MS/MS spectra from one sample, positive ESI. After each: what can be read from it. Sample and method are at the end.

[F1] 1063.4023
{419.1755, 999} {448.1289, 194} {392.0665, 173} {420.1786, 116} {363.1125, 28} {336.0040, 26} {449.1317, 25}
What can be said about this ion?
No annotation. RT 335 s.

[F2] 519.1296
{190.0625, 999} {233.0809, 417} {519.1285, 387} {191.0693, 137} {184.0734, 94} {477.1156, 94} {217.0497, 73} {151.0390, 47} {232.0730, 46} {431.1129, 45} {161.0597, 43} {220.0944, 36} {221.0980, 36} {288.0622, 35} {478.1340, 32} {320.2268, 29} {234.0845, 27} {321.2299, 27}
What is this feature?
Not annotated. RT 353 s.

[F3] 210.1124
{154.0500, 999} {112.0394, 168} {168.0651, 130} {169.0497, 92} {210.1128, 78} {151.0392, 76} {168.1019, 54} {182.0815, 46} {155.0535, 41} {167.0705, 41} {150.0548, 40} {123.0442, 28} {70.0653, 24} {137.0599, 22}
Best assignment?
The ion is C11H16NO3+. Confidence 1.00. RT 349 s.
Annotated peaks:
  112.0394: C5H6NO2+ (loss of C6H10O)
  151.0392: C8H7O3+ (loss of C3H9N)
  154.0500: C7H8NO3+ (loss of C4H8)
  167.0705: C9H11O3+ (loss of C2H5N)
  168.0651: C8H10NO3+ (loss of C3H6)
  168.1019: C9H14NO2+ (loss of C2H2O)
  182.0815: C9H12NO3+ (loss of C2H4)
  210.1128: C11H16NO3+ precursor

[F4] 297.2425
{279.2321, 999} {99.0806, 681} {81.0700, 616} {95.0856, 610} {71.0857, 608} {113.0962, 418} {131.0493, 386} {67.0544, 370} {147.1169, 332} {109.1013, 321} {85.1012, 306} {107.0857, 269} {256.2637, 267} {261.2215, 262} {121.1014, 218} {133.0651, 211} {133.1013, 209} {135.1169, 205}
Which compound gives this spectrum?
The ion is C18H33O3+. Confidence 1.00. RT 346 s.
Annotated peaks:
  67.0544: C5H7+
  71.0857: C5H11+
  81.0700: C6H9+
  85.1012: C6H13+
  95.0856: C7H11+
  99.0806: C6H11O+
  107.0857: C8H11+
  109.1013: C8H13+
  113.0962: C7H13O+
  121.1014: C9H13+
  133.0651: C9H9O+
  133.1013: C10H13+
  135.1169: C10H15+
  147.1169: C11H15+
  261.2215: C18H29O+ (loss of 2 H2O)
  279.2321: C18H31O2+ (loss of H2O)

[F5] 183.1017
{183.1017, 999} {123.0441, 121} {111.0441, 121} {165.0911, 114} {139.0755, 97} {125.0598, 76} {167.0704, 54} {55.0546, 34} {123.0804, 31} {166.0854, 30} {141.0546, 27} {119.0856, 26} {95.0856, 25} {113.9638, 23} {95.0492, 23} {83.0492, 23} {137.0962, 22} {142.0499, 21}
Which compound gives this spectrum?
C10H15O3+; most likely C10H14O3 as [M+H]+. No structure assigned. Confidence 0.87. RT 352 s.
Annotated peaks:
  55.0546: C4H7+
  83.0492: C5H7O+
  95.0492: C6H7O+ (loss of C4H8O2)
  95.0856: C7H11+ (loss of C3H4O3)
  111.0441: C6H7O2+ (loss of C4H8O)
  119.0856: C9H11+ (loss of CH2O2 + H2O)
  123.0441: C7H7O2+ (loss of C3H8O)
  123.0804: C8H11O+ (loss of C2H4O2)
  125.0598: C7H9O2+ (loss of C3H6O)
  137.0962: C9H13O+ (loss of CH2O2)
  139.0755: C8H11O2+ (loss of C2H4O)
  141.0546: C7H9O3+ (loss of C3H6)
  165.0911: C10H13O2+ (loss of H2O)
  167.0704: C9H11O3+ (loss of CH4)
  183.1017: C10H15O3+ precursor

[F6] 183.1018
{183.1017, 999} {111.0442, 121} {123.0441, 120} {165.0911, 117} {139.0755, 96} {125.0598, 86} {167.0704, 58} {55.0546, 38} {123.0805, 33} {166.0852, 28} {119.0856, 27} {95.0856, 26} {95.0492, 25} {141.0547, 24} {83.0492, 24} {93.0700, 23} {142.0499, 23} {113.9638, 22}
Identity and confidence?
C10H15O3+; most likely C10H14O3 as [M+H]+. No structure assigned. Confidence 0.87. RT 363 s.
Annotated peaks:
  55.0546: C4H7+
  83.0492: C5H7O+
  93.0700: C7H9+ (loss of C3H6O3)
  95.0492: C6H7O+ (loss of C4H8O2)
  95.0856: C7H11+ (loss of C3H4O3)
  111.0442: C6H7O2+ (loss of C4H8O)
  119.0856: C9H11+ (loss of CH2O2 + H2O)
  123.0441: C7H7O2+ (loss of C3H8O)
  123.0805: C8H11O+ (loss of C2H4O2)
  125.0598: C7H9O2+ (loss of C3H6O)
  139.0755: C8H11O2+ (loss of C2H4O)
  141.0547: C7H9O3+ (loss of C3H6)
  165.0911: C10H13O2+ (loss of H2O)
  167.0704: C9H11O3+ (loss of CH4)
  183.1017: C10H15O3+ precursor

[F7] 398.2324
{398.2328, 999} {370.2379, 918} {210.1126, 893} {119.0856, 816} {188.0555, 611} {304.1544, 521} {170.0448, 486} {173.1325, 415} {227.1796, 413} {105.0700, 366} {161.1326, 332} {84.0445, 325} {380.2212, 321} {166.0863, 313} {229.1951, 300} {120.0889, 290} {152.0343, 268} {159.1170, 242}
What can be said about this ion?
C24H32NO4+; most likely C24H31NO4 as [M+H]+. No structure assigned. Confidence 0.95. RT 347 s.
Chance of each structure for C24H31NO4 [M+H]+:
  Altercrasin E, CC=CC1C=C2C=CC3CC(C)CCC3C2(C)C(=O)C12C(=O)NC(C(C)O)C2=O 0.10
  CC=CC=CC1C=CC2CC(C)C=CC2C1(C)C(O)=C1C(=O)NC(C(C)O)C1=O (in silico) 0.10
  none of these 0.80
Annotated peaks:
  84.0445: C4H6NO+
  105.0700: C8H9+
  119.0856: C9H11+
  152.0343: C7H6NO3+
  159.1170: C12H15+
  161.1326: C12H17+
  166.0863: C9H12NO2+
  170.0448: C7H8NO4+
  173.1325: C13H17+
  210.1126: C11H16NO3+
  227.1796: C17H23+
  229.1951: C17H25+
  304.1544: C17H22NO4+ (loss of C7H10)
  370.2379: C23H32NO3+ (loss of CO)
  380.2212: C24H30NO3+ (loss of H2O)
  398.2328: C24H32NO4+ precursor

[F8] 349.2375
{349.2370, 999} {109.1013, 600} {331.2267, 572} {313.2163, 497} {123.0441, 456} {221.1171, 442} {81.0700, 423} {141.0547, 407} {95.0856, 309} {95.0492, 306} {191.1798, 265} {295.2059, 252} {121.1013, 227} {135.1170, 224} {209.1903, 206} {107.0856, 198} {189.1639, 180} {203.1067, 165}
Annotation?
The ion is C21H33O4+. Likely class: Prenol lipids. Confidence 1.00. RT 342 s.
Annotated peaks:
  81.0700: C6H9+
  95.0492: C6H7O+
  95.0856: C7H11+
  107.0856: C8H11+
  109.1013: C8H13+
  121.1013: C9H13+
  123.0441: C7H7O2+
  135.1170: C10H15+
  141.0547: C7H9O3+
  189.1639: C14H21+
  191.1798: C14H23+
  203.1067: C13H15O2+
  209.1903: C14H25O+
  221.1171: C13H17O3+
  295.2059: C21H27O+ (loss of 3 H2O)
  313.2163: C21H29O2+ (loss of 2 H2O)
  331.2267: C21H31O3+ (loss of H2O)
  349.2370: C21H33O4+ precursor

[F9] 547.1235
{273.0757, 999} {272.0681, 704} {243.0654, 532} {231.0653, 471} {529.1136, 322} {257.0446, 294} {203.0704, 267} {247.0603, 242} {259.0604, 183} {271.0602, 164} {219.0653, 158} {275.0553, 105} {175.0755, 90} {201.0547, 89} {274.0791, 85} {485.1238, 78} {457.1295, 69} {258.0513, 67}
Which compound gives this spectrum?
The ion is C29H23O11+. Confidence 1.00. RT 336 s.
Annotated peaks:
  175.0755: C11H11O2+
  201.0547: C12H9O3+
  203.0704: C12H11O3+
  219.0653: C12H11O4+
  231.0653: C13H11O4+
  243.0654: C14H11O4+
  247.0603: C13H11O5+
  257.0446: C14H9O5+
  259.0604: C14H11O5+
  271.0602: C15H11O5+
  272.0681: C15H12O5+•
  273.0757: C15H13O5+
  275.0553: C14H11O6+
  457.1295: C27H21O7+ (loss of C2H2O4)
  485.1238: C28H21O8+ (loss of CH2O3)
  529.1136: C29H21O10+ (loss of H2O)

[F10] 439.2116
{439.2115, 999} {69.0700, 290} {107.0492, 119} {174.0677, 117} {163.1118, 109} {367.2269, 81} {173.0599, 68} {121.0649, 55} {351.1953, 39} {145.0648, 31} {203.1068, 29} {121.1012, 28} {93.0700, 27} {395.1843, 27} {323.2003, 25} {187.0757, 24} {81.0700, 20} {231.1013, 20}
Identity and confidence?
The ion is C26H31O6+. Confidence 0.97. RT 359 s.
Annotated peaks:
  69.0700: C5H9+
  81.0700: C6H9+
  93.0700: C7H9+
  107.0492: C7H7O+
  121.0649: C8H9O+
  121.1012: C9H13+
  145.0648: C10H9O+
  163.1118: C11H15O+
  173.0599: C11H9O2+
  174.0677: C11H10O2+•
  187.0757: C12H11O2+
  203.1068: C13H15O2+
  231.1013: C14H15O3+
  323.2003: C22H27O2+
  351.1953: C23H27O3+ (loss of C3H4O3)
  367.2269: C24H31O3+ (loss of C2O3)
  395.1843: C24H27O5+ (loss of C2H4O)
  439.2115: C26H31O6+ precursor

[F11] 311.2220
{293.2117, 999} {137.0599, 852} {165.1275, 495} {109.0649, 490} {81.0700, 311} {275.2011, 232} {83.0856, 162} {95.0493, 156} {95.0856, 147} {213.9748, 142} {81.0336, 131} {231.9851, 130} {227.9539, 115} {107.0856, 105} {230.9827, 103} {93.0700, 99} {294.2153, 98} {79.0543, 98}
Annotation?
The ion is C18H31O4+. Confidence 1.00. RT 353 s.
Annotated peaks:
  79.0543: C6H7+
  81.0336: C5H5O+
  81.0700: C6H9+
  83.0856: C6H11+
  93.0700: C7H9+
  95.0493: C6H7O+
  95.0856: C7H11+
  107.0856: C8H11+
  109.0649: C7H9O+
  137.0599: C8H9O2+
  165.1275: C11H17O+
  275.2011: C18H27O2+ (loss of 2 H2O)
  293.2117: C18H29O3+ (loss of H2O)

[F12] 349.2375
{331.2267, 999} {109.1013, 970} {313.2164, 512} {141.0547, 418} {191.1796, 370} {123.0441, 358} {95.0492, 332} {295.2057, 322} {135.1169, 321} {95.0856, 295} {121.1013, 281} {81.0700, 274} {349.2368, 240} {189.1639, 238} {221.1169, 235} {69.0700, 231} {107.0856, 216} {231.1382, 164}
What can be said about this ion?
The ion is C21H33O4+. Likely class: Prenol lipids. Confidence 1.00. RT 353 s.
Annotated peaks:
  69.0700: C5H9+
  81.0700: C6H9+
  95.0492: C6H7O+
  95.0856: C7H11+
  107.0856: C8H11+
  109.1013: C8H13+
  121.1013: C9H13+
  123.0441: C7H7O2+
  135.1169: C10H15+
  141.0547: C7H9O3+
  189.1639: C14H21+
  191.1796: C14H23+
  221.1169: C13H17O3+
  231.1382: C15H19O2+
  295.2057: C21H27O+ (loss of 3 H2O)
  313.2164: C21H29O2+ (loss of 2 H2O)
  331.2267: C21H31O3+ (loss of H2O)
  349.2368: C21H33O4+ precursor

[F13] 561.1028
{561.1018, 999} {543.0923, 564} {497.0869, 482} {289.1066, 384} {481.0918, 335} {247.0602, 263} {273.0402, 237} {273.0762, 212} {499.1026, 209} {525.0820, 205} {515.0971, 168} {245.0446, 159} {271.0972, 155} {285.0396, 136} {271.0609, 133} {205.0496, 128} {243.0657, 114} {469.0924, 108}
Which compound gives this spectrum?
The ion is C29H21O12+. Confidence 0.99. RT 349 s.
Annotated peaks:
  205.0496: C11H9O4+
  243.0657: C14H11O4+
  245.0446: C13H9O5+
  247.0602: C13H11O5+
  271.0609: C15H11O5+
  273.0402: C14H9O6+
  273.0762: C15H13O5+
  285.0396: C15H9O6+
  469.0924: C27H17O8+ (loss of C2H4O4)
  481.0918: C28H17O8+ (loss of CH4O4)
  497.0869: C28H17O9+ (loss of CH2O2 + H2O)
  499.1026: C28H19O9+ (loss of CH2O3)
  515.0971: C28H19O10+ (loss of CH2O2)
  525.0820: C29H17O10+ (loss of 2 H2O)
  543.0923: C29H19O11+ (loss of H2O)
  561.1018: C29H21O12+ precursor

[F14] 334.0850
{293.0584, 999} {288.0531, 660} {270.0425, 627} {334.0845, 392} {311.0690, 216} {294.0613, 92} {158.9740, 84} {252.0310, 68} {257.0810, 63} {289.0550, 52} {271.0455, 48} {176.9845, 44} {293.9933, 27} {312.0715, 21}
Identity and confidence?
Unknown. RT 346 s.

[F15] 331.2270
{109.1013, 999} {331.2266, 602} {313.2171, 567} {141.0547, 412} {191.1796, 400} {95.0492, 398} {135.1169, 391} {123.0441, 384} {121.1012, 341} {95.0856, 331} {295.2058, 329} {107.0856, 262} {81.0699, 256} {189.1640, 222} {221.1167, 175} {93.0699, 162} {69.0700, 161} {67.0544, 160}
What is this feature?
The ion is C21H31O3+. Likely class: Prenol lipids. Confidence 1.00. RT 356 s.
Annotated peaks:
  67.0544: C5H7+
  69.0700: C5H9+
  81.0699: C6H9+
  93.0699: C7H9+
  95.0492: C6H7O+
  95.0856: C7H11+
  107.0856: C8H11+
  109.1013: C8H13+
  121.1012: C9H13+
  123.0441: C7H7O2+
  135.1169: C10H15+
  141.0547: C7H9O3+
  189.1640: C14H21+
  191.1796: C14H23+
  221.1167: C13H17O3+
  295.2058: C21H27O+ (loss of 2 H2O)
  313.2171: C21H29O2+ (loss of H2O)
  331.2266: C21H31O3+ precursor

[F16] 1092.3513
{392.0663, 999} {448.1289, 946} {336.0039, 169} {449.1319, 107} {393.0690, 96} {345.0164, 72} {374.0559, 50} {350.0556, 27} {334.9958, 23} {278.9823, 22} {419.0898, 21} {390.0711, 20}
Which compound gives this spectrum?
No annotation. RT 338 s.

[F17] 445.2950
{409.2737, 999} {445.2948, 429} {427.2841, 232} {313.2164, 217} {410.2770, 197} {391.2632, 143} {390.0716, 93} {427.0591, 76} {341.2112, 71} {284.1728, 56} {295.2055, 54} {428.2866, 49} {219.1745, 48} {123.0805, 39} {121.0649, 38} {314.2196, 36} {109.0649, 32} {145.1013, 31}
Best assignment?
The ion is C27H41O5+. Confidence 1.00. RT 359 s.
Annotated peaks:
  219.1745: C15H23O+
  295.2055: C21H27O+
  313.2164: C21H29O2+
  341.2112: C22H29O3+
  391.2632: C27H35O2+ (loss of 3 H2O)
  409.2737: C27H37O3+ (loss of 2 H2O)
  427.2841: C27H39O4+ (loss of H2O)
  445.2948: C27H41O5+ precursor

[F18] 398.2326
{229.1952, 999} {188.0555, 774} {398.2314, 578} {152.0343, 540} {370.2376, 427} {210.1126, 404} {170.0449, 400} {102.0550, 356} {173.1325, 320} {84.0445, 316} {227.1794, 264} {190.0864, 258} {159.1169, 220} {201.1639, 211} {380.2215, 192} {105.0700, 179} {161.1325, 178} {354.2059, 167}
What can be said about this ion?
C24H32NO4+; most likely C24H31NO4 as [M+H]+. No structure assigned. Likely class: Pyrrolines. Confidence 0.90. RT 357 s.
Chance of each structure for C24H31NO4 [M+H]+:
  Altercrasin E, CC=CC1C=C2C=CC3CC(C)CCC3C2(C)C(=O)C12C(=O)NC(C(C)O)C2=O 0.15
  CC=CC=CC1C=CC2CC(C)C=CC2C1(C)C(O)=C1C(=O)NC(C(C)O)C1=O (in silico) 0.10
  none of these 0.75
Annotated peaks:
  84.0445: C4H6NO+
  102.0550: C4H8NO2+
  105.0700: C8H9+
  152.0343: C7H6NO3+
  159.1169: C12H15+
  161.1325: C12H17+
  170.0449: C7H8NO4+
  173.1325: C13H17+
  190.0864: C11H12NO2+
  201.1639: C15H21+
  210.1126: C11H16NO3+
  227.1794: C17H23+
  229.1952: C17H25+
  354.2059: C22H28NO3+ (loss of C2H4O)
  370.2376: C23H32NO3+ (loss of CO)
  380.2215: C24H30NO3+ (loss of H2O)
  398.2314: C24H32NO4+ precursor

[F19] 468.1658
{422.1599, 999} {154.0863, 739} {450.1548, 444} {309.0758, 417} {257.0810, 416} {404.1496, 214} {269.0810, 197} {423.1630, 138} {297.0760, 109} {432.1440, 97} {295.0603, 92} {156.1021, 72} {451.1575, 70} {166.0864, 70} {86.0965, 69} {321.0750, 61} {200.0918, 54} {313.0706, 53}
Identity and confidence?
The ion is C25H26NO8+. Confidence 0.99. RT 358 s.
Annotated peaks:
  86.0965: C5H12N+
  154.0863: C8H12NO2+
  156.1021: C8H14NO2+
  166.0864: C9H12NO2+
  200.0918: C9H14NO4+
  257.0810: C15H13O4+
  269.0810: C16H13O4+
  295.0603: C17H11O5+
  297.0760: C17H13O5+
  309.0758: C18H13O5+
  313.0706: C17H13O6+
  321.0750: C19H13O5+
  404.1496: C24H22NO5+ (loss of CH2O2 + H2O)
  422.1599: C24H24NO6+ (loss of CH2O2)
  432.1440: C25H22NO6+ (loss of 2 H2O)
  450.1548: C25H24NO7+ (loss of H2O)

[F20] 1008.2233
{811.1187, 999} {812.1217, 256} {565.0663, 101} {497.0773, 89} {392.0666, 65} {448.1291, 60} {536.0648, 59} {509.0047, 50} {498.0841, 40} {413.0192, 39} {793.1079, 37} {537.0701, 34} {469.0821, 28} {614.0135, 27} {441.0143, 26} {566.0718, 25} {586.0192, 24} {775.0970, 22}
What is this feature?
Not annotated. RT 337 s.

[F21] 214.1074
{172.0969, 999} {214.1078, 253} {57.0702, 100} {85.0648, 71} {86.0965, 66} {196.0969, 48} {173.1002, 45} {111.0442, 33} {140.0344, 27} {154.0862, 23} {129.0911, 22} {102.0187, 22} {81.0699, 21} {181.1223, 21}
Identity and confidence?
The ion is C10H16NO4+. Confidence 1.00. RT 349 s.
Annotated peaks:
  57.0702: C4H9+
  85.0648: C5H9O+
  86.0965: C5H12N+
  172.0969: C8H14NO3+ (loss of C2H2O)
  196.0969: C10H14NO3+ (loss of H2O)
  214.1078: C10H16NO4+ precursor

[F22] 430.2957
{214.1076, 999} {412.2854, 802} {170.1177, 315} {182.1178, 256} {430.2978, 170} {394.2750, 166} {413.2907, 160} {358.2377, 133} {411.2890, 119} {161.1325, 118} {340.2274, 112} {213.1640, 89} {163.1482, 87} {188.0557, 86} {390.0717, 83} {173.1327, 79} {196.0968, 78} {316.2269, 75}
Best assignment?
Level 2: C26H39NO4 | [M+H]+ | C1(C)(C2C=CC3CC(C)CC(C)C3C2C(=O)c2c(O)c(C(C)CC)n(C)c2O)OC1C. RT 336 s.
Annotated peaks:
  161.1325: C12H17+
  163.1482: C12H19+
  170.1177: C9H16NO2+
  182.1178: C10H16NO2+
  196.0968: C10H14NO3+
  213.1640: C16H21+
  214.1076: C10H16NO4+
  316.2269: C20H30NO2+
  340.2274: C22H30NO2+ (loss of C4H10O2)
  358.2377: C22H32NO3+ (loss of C4H8O)
  394.2750: C26H36NO2+ (loss of 2 H2O)
  412.2854: C26H38NO3+ (loss of H2O)
  430.2978: C26H40NO4+ precursor

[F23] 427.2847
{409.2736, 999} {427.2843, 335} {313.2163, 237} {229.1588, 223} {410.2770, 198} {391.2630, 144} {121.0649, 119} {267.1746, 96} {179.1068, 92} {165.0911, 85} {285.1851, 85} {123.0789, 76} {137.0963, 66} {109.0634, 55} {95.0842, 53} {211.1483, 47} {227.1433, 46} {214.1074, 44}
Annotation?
The ion is C27H39O4+. Confidence 1.00. RT 352 s.
Annotated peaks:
  121.0649: C8H9O+
  137.0963: C9H13O+
  165.0911: C10H13O2+
  179.1068: C11H15O2+
  211.1483: C16H19+
  227.1433: C16H19O+
  229.1588: C16H21O+
  267.1746: C19H23O+
  285.1851: C19H25O2+
  313.2163: C21H29O2+
  391.2630: C27H35O2+ (loss of 2 H2O)
  409.2736: C27H37O3+ (loss of H2O)
  427.2843: C27H39O4+ precursor

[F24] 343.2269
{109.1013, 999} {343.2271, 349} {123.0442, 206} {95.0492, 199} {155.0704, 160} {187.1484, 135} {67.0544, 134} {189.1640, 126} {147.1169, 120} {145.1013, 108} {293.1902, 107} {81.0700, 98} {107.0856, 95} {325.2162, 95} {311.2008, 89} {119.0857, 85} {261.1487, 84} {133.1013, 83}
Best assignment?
The ion is C22H31O3+. Confidence 1.00. RT 344 s.
Annotated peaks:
  67.0544: C5H7+
  81.0700: C6H9+
  95.0492: C6H7O+
  107.0856: C8H11+
  109.1013: C8H13+
  119.0857: C9H11+
  123.0442: C7H7O2+
  133.1013: C10H13+
  145.1013: C11H13+
  147.1169: C11H15+
  155.0704: C8H11O3+
  187.1484: C14H19+
  189.1640: C14H21+
  261.1487: C16H21O3+ (loss of C6H10)
  293.1902: C21H25O+ (loss of CH6O2)
  311.2008: C21H27O2+ (loss of CH4O)
  325.2162: C22H29O2+ (loss of H2O)
  343.2271: C22H31O3+ precursor

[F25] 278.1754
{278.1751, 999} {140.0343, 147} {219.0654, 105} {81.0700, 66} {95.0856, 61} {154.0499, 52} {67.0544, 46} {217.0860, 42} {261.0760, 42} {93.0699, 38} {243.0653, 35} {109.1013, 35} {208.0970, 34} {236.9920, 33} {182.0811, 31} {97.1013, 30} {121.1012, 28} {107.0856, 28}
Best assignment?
C16H24NO3+; most likely C16H23NO3 as [M+H]+. No structure assigned. Confidence 0.93. RT 352 s.
Chance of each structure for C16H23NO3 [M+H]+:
  Cordypyridone B, C=CC1(C)CC(C)CC(C)C1c1c(O)ccn(O)c1=O 0.11
  CC1CC(C)C2c3c(ccn(O)c3=O)OC(C)C2(C)C1 0.07
  C=CCC1CC(C)CC(C)C1c1c(O)ccn(O)c1=O 0.03
  none of these 0.79
Annotated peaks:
  67.0544: C5H7+
  81.0700: C6H9+
  93.0699: C7H9+
  95.0856: C7H11+
  97.1013: C7H13+
  107.0856: C8H11+
  109.1013: C8H13+
  121.1012: C9H13+
  140.0343: C6H6NO3+
  154.0499: C7H8NO3+
  182.0811: C9H12NO3+ (loss of C7H12)
  208.0970: C11H14NO3+ (loss of C5H10)
  278.1751: C16H24NO3+ precursor

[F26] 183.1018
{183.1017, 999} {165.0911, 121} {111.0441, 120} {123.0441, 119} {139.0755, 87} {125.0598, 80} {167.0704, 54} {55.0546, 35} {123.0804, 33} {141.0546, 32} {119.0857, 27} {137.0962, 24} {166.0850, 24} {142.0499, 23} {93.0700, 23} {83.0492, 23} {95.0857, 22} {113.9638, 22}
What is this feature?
C10H15O3+; most likely C10H14O3 as [M+H]+. No structure assigned. Confidence 0.87. RT 342 s.
Annotated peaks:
  55.0546: C4H7+
  83.0492: C5H7O+
  93.0700: C7H9+ (loss of C3H6O3)
  95.0857: C7H11+ (loss of C3H4O3)
  111.0441: C6H7O2+ (loss of C4H8O)
  119.0857: C9H11+ (loss of CH2O2 + H2O)
  123.0441: C7H7O2+ (loss of C3H8O)
  123.0804: C8H11O+ (loss of C2H4O2)
  125.0598: C7H9O2+ (loss of C3H6O)
  137.0962: C9H13O+ (loss of CH2O2)
  139.0755: C8H11O2+ (loss of C2H4O)
  141.0546: C7H9O3+ (loss of C3H6)
  165.0911: C10H13O2+ (loss of H2O)
  167.0704: C9H11O3+ (loss of CH4)
  183.1017: C10H15O3+ precursor

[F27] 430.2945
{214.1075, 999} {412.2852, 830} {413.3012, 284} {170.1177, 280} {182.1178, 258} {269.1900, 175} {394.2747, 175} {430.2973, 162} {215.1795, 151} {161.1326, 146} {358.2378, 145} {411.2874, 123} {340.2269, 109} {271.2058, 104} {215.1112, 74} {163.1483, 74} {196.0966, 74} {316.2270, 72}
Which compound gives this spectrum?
Level 3: C26H39NO4 | [M+H]+ | CCC(C)c1c(O)c(C(=O)C2C3C(C)CC(C)CC3C=CC2C2(C)OC2C)c(O)n1C or isomer. RT 354 s.
Annotated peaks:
  161.1326: C12H17+
  163.1483: C12H19+
  170.1177: C9H16NO2+
  182.1178: C10H16NO2+
  196.0966: C10H14NO3+
  214.1075: C10H16NO4+
  215.1795: C16H23+
  316.2270: C20H30NO2+
  340.2269: C22H30NO2+ (loss of C4H10O2)
  358.2378: C22H32NO3+ (loss of C4H8O)
  394.2747: C26H36NO2+ (loss of 2 H2O)
  412.2852: C26H38NO3+ (loss of H2O)
  430.2973: C26H40NO4+ precursor

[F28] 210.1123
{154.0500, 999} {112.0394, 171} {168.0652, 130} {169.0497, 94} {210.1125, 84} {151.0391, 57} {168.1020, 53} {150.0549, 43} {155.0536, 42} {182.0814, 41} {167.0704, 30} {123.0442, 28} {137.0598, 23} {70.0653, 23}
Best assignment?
The ion is C11H16NO3+. Confidence 1.00. RT 360 s.
Annotated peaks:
  112.0394: C5H6NO2+ (loss of C6H10O)
  150.0549: C8H8NO2+ (loss of C3H8O)
  151.0391: C8H7O3+ (loss of C3H9N)
  154.0500: C7H8NO3+ (loss of C4H8)
  168.0652: C8H10NO3+ (loss of C3H6)
  168.1020: C9H14NO2+ (loss of C2H2O)
  182.0814: C9H12NO3+ (loss of C2H4)
  210.1125: C11H16NO3+ precursor

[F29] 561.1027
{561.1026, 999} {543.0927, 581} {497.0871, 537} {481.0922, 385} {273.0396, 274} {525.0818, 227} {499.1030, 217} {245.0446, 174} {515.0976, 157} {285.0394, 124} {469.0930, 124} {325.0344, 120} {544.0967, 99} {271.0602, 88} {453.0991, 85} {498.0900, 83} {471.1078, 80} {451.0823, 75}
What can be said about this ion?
The ion is C29H21O12+. Confidence 0.99. RT 338 s.
Annotated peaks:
  245.0446: C13H9O5+
  271.0602: C15H11O5+
  273.0396: C14H9O6+
  285.0394: C15H9O6+
  325.0344: C17H9O7+
  451.0823: C27H15O7+
  469.0930: C27H17O8+ (loss of C2H4O4)
  471.1078: C27H19O8+ (loss of C2H2O4)
  481.0922: C28H17O8+ (loss of CH4O4)
  497.0871: C28H17O9+ (loss of CH2O2 + H2O)
  499.1030: C28H19O9+ (loss of CH2O3)
  515.0976: C28H19O10+ (loss of CH2O2)
  525.0818: C29H17O10+ (loss of 2 H2O)
  543.0927: C29H19O11+ (loss of H2O)
  561.1026: C29H21O12+ precursor

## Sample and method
Species: Alternaria
MS platform: Q Exactive
Run details: extract: ethyl acetate; material: fungal culture extract; time: 3 weeks; method: C18 reverse phase, positive ESI, Q Exactive
Study: Chemical and Genetic Fungal Diversity
Keywords: LCMS, ALTERNARIA
Repository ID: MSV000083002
